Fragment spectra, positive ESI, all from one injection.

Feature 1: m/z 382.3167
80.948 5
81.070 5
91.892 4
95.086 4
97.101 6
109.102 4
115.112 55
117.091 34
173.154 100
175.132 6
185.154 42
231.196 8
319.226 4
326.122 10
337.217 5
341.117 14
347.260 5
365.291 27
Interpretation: C19H44NO6+; most likely C19H40O6 as [M+NH4]+. No structure assigned. RT 575 s.
Annotated peaks: 365.291: C19H41O6+; 185.154: C11H21O2+; 175.132: C9H19O3+; 173.154: C10H21O2+; 117.091: C6H13O2+; 115.112: C7H15O+; 109.102: C8H13+; 97.101: C7H13+; 95.086: C7H11+; 81.070: C6H9+
Chance of each structure for C19H40O6 [M+NH4]+: 5,8,11,14-tetramethyl-4,7,10,13,16-pentaoxaicosan-2-ol, CCCCOCC(C)OCC(C)OCC(C)OCC(C)OCC(C)O, p=0.47; CCCCOC(C)COC(C)COC(C)COC(C)COC(C)CO, p=0.11; CC(C)COC(C)COC(C)COC(C)COC(C)COC(C)CO, p=0.09; something else, p=0.33

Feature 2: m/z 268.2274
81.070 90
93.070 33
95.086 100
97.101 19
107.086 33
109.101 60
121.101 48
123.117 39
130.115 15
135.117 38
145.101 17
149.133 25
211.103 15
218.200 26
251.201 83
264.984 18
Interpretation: Ion formula C16H30NO2+; adduct and structure open. RT 577 s.
Annotated peaks: 251.201: C16H27O2+; 149.133: C11H17+; 145.101: C11H13+; 135.117: C10H15+; 123.117: C9H15+; 121.101: C9H13+; 109.101: C8H13+; 107.086: C8H11+; 97.101: C7H13+; 95.086: C7H11+; 93.070: C7H9+; 81.070: C6H9+

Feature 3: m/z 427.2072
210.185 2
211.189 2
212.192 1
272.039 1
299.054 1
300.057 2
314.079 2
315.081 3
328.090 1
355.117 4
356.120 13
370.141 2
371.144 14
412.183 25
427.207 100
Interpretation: Unassigned. RT 577 s.

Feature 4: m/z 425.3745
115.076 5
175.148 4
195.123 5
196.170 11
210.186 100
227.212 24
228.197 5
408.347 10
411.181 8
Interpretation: Tentative composition C25H49N2O3+. RT 578 s.
Annotated peaks: 408.347: C25H46NO3+; 228.197: C13H26NO2+; 227.212: C13H27N2O+; 210.186: C13H24NO+; 196.170: C12H22NO+; 175.148: C13H19+; 115.076: C6H11O2+

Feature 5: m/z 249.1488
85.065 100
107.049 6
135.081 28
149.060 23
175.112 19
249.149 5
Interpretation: Ion formula C15H21O3+; adduct and structure open. RT 579 s.
Annotated peaks: 249.149: C15H21O3+ precursor; 175.112: C12H15O+; 149.060: C9H9O2+; 135.081: C9H11O+; 107.049: C7H7O+; 85.065: C5H9O+

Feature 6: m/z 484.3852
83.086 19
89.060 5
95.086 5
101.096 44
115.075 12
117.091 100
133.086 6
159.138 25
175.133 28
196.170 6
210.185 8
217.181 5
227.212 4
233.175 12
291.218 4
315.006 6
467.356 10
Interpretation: C24H54NO8+; most likely C24H50O8 as [M+NH4]+. No structure assigned. RT 582 s.
Annotated peaks: 233.175: C12H25O4+; 217.181: C12H25O3+; 210.185: C13H24NO+; 196.170: C12H22NO+; 175.133: C9H19O3+; 159.138: C9H19O2+; 133.086: C6H13O3+; 117.091: C6H13O2+; 115.075: C6H11O2+; 101.096: C6H13O+; 95.086: C7H11+; 89.060: C4H9O2+; 83.086: C6H11+
Chance of each structure for C24H50O8 [M+NH4]+: CCCOC(C)COC(C)COC(C)COC(C)COC(C)COC(C)COC(C)CO, p=0.20; CC(O)COC(C)COC(C)COC(C)COC(C)COC(C)COC(C)COC(C)C (in silico), p=0.14; something else, p=0.66

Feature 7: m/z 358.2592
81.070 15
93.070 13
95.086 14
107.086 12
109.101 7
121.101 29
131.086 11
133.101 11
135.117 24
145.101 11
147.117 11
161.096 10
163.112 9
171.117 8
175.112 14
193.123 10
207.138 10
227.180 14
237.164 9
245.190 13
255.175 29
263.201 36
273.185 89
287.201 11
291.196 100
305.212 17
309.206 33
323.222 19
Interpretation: Ion formula C19H36NO5+; adduct and structure open. RT 589 s.
Annotated peaks: 323.222: C19H31O4+; 309.206: C18H29O4+; 305.212: C19H29O3+; 291.196: C18H27O3+; 287.201: C19H27O2+; 273.185: C18H25O2+; 263.201: C17H27O2+; 255.175: C18H23O+; 245.190: C17H25O+; 227.180: C17H23+; 193.123: C12H17O2+; 175.112: C12H15O+; 171.117: C13H15+; 163.112: C11H15O+; 161.096: C11H13O+; 147.117: C11H15+; 145.101: C11H13+; 135.117: C10H15+; 133.101: C10H13+; 131.086: C10H11+; 121.101: C9H13+; 109.101: C8H13+; 107.086: C8H11+; 95.086: C7H11+; 93.070: C7H9+; 81.070: C6H9+

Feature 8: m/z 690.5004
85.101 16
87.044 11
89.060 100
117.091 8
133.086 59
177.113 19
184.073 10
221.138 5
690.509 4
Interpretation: C33H72NO13+; most likely C33H68O13 as [M+NH4]+. No structure assigned. RT 590 s.
Annotated peaks: 690.509: C33H72NO13+ precursor; 221.138: C10H21O5+; 177.113: C8H17O4+; 133.086: C6H13O3+; 117.091: C6H13O2+; 89.060: C4H9O2+; 87.044: C4H7O2+; 85.101: C6H13+
Chance of each structure for C33H68O13 [M+NH4]+: CCCCCCCCCOCCOCCOCCOCCOCCOCCOCCOCCOCCOCCOCCOCCO, p=0.53; something else, p=0.47

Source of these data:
Source given for the study: Ocean Environmental Samples
Acquired on: Q Exactive
Method: Q Exactive
Dataset: 220420 EcoHABMBARI0421 EnvMetabOrbi
Keywords: Ocean
Accession: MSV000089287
